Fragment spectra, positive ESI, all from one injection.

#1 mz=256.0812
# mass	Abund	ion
110.036	5
123.044	5	C7H7O2+
125.060	7	C7H9O2+
137.047	33	C7H7NO2+•
153.054	18	C8H9O3+
166.014	5	C7H4NO4+
181.037	35	C8H7NO4+•
196.061	100	C9H10NO4+
197.064	12
225.063	5
Call: Likely formula C11H13NO6 ([M+H]+, ion C11H14NO6+). It comes off at 2.4 min.

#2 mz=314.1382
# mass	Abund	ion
121.065	32	C8H9O+
145.028	30	C9H5O2+
146.032	3
177.055	100	C10H9O3+ feruloyl acylium
178.058	13
240.018	6
258.028	5
268.012	23
286.023	11
314.138	18	C18H20NO4+ (precursor)
Call: Putatively feruloyltyramine (C18H19NO4, [M+H]+): COc1cc(C=CC(=O)NCCc2ccc(O)cc2)ccc1O. Compound class: Benzenoids / Phenols. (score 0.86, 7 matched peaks). It comes off at 2.4 min.

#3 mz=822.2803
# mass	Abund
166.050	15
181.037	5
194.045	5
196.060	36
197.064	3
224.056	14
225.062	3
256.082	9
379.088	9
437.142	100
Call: Not annotated. It comes off at 2.4 min.

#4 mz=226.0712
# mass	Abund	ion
95.049	13	C6H7O+
110.060	13	C6H8NO+
122.060	10	C7H8NO+
123.044	11	C7H7O2+
138.055	8	C7H8NO2+
151.026	5
166.050	100	C8H8NO3+
167.053	10
Call: Ion formula C10H12NO5+; adduct and structure open. It comes off at 2.4 min.

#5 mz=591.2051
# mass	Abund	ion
89.060	23	C4H9O2+
133.086	14
185.043	10	C6H10NaO5+
203.056	8	C8H11O6+
232.070	31	C11H13NaO4+•
299.055	13	C16H11O6+
328.082	13
395.083	8	C14H19O13+
413.087	17	C19H18NaO9+
591.204	100	C27H36NaO13+ (precursor)
Call: Likely formula C27H36O13 ([M+Na]+, ion C27H36NaO13+). It comes off at 2.4 min.
Chance of each structure for C27H36O13 [M+Na]+: Guaiacylglycerol beta-sinapyl ether 7-O-glucoside, COc1cc(C(OC2OC(CO)C(O)C(O)C2O)C(CO)Oc2c(OC)cc(C=CCO)cc2OC)ccc1O 8% | COc1cc(C(O)C(COC2OC(CO)C(O)C(O)C2O)Oc2c(OC)cc(C=CCO)cc2OC)ccc1O 4% | Citrusin B, COc1cc(C(O)C(CO)Oc2c(OC)cc(C=CCO)cc2OC)ccc1OC1OC(CO)C(O)C(O)C1O 4% | other 84%

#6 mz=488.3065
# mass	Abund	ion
85.029	7	C4H5O2+
117.091	100	C6H13O2+
118.094	8
175.133	34	C9H19O3+
193.144	9	C9H21O4+
233.175	7	C12H25O4+
251.185	5	C12H27O5+
309.226	89	C15H33O6+
310.230	17
447.346	8
Call: Likely formula C21H42O11 ([M+NH4]+, ion C21H46NO11+). It comes off at 2.5 min.
Chance of each structure for C21H42O11 [M+NH4]+: CC(O)COC(C)COC(C)COC(C)COC(C)COC1OC(CO)C(O)C(O)C1O (in silico) 7% | CC(CO)OCC(C)OCC(C)OCC(C)OCC(C)OC1OC(CO)C(O)C(O)C1O (in silico) 6% | other 87%

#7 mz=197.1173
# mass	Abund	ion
93.070	10	C7H9+
105.070	6	C8H9+
107.086	36	C8H11+
133.101	34
135.117	57	C10H15+
136.120	8
161.096	30	C11H13O+
179.107	100	C11H15O2+
180.110	16
197.117	100	C11H17O3+ (precursor)
Call: C11H16O3, seen as [M+H]+. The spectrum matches Loliolide, CC1(C)CC(O)CC2(C)OC(=O)C=C12 (MSI level 2). A positional isomer or stereoisomer could give the same spectrum. Compound class: Organoheterocyclic compounds > Benzofurans. It comes off at 2.5 min.

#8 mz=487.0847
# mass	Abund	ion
85.028	5	C4H5O2+
117.091	15	C6H13O2+
163.039	5	C9H7O3+
175.133	5
185.042	14	C6H10NaO5+
309.226	18
324.024	12	C15H9NaO7+•
325.031	23	C15H10NaO7+
469.203	7
487.085	100	C21H20NaO12+ (precursor)
Call: Hyperoside, O=c1c(OC2OC(CO)C(O)C(O)C2O)c(-c2ccc(O)c(O)c2)oc2cc(O)cc(O)c12 or a close isomer (C21H20O12, [M+Na]+). Class: Flavonoids. It comes off at 2.6 min.

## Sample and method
Species: Zea mays with Bacillus subtilis
Mass spectrometer: Q-Exactive
Preparation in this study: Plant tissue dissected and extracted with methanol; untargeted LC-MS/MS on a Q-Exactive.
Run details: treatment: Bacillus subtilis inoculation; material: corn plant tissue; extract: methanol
Dataset: Corn-Bacillus Interaction V
